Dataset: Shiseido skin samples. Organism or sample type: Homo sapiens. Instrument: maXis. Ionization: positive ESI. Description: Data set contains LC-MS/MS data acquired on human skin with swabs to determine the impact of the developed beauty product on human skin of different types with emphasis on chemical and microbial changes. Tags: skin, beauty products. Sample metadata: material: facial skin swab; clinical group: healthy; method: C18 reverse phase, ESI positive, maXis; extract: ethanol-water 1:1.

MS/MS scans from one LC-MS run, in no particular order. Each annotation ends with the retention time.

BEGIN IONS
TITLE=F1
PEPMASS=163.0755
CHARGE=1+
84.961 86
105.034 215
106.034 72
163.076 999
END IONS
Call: Ion formula C10H11O2+; adduct and structure open. Possibly formed in the source. (p = 0.92). RT 4.0 min.
Peaks: 105.034 C7H5O+ (loss of C3H6O) | 163.076 C10H11O2+ (precursor)

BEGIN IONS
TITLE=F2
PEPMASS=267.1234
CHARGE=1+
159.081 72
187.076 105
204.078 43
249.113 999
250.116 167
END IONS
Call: Likely formula C14H18O5 ([M+H]+, ion C14H19O5+). (p = 0.93). RT 2.9 min.
Peaks: 159.081 C11H11O+ | 187.076 C12H11O2+ (loss of C2H8O3) | 249.113 C14H17O4+ (loss of H2O)

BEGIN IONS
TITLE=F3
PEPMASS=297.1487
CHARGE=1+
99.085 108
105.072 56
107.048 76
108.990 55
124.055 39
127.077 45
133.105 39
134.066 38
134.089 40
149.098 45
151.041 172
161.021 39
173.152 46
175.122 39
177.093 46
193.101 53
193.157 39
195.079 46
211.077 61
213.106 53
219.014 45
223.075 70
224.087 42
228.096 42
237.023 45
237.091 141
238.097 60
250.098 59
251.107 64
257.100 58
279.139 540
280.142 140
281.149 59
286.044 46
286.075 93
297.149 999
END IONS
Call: Ion formula C19H21O3+; adduct and structure open. (p = 0.92). RT 3.3 min.
Peaks: 105.072 C8H9+ | 107.048 C7H7O+ | 127.077 C7H11O2+ | 149.098 C10H13O+ | 151.041 C8H7O3+ | 177.093 C11H13O2+ | 193.101 C15H13+ | 195.079 C14H11O+ | 211.077 C14H11O2+ (loss of C5H10O) | 223.075 C15H11O2+ (loss of C4H10O) | 237.091 C16H13O2+ (loss of C3H8O) | 251.107 C17H15O2+ (loss of C2H6O) | 279.139 C19H19O2+ (loss of H2O) | 297.149 C19H21O3+ (precursor)
Chance of each structure for C19H20O3 [M+H]+: Cryptotanshinone, CC1COC2=C1C(=O)C(=O)c1c2ccc2c1CCCC2(C)C: 0.10 | CC1CC2=C(O1)c1ccc3c(c1C(=O)C2=O)CCCC3(C)C: 0.04 | Sageone, CC1COC2=C1C(=O)c1ccc3c(c1C2=O)CCCC3(C)C: 0.03 | not listed: 0.83

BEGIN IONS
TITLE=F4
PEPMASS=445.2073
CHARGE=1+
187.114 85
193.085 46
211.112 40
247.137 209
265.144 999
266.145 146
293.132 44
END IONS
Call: [M+H]+ of C21H32O10; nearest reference C(O)C1OC(OC2CC3(C)COC(C)(C2)C3(O)C=CC(C)=CC(=O)O)C(O)C(O)C1O, or a close isomer. RT 2.5 min.
Peaks: 187.114 C13H15O+ | 193.085 C11H13O3+ | 211.112 C15H15O+ | 265.144 C15H21O4+

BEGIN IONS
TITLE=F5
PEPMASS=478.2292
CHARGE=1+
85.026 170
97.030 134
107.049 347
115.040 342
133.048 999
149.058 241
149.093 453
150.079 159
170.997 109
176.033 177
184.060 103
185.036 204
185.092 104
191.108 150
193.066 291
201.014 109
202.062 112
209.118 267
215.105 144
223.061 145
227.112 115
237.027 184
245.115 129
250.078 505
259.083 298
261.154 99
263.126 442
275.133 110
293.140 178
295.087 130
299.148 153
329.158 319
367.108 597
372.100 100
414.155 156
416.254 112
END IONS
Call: Ion formula C21H36NO11+; adduct and structure open. (p = 0.97). RT 2.6 min.
Peaks: 97.030 C5H5O2+ | 107.049 C7H7O+ | 115.040 C5H7O3+ | 133.048 C5H9O4+ | 176.033 C9H6NO3+ | 184.060 C8H10NO4+ | 191.108 C12H15O2+ | 193.066 C14H9O+ | 209.118 C12H17O3+ | 215.105 C14H15O2+ | 223.061 C11H11O5+ | 227.112 C8H19O7+ | 245.115 C15H17O3+ | 259.083 C11H15O7+ | 299.148 C15H23O6+ | 329.158 C16H25O7+
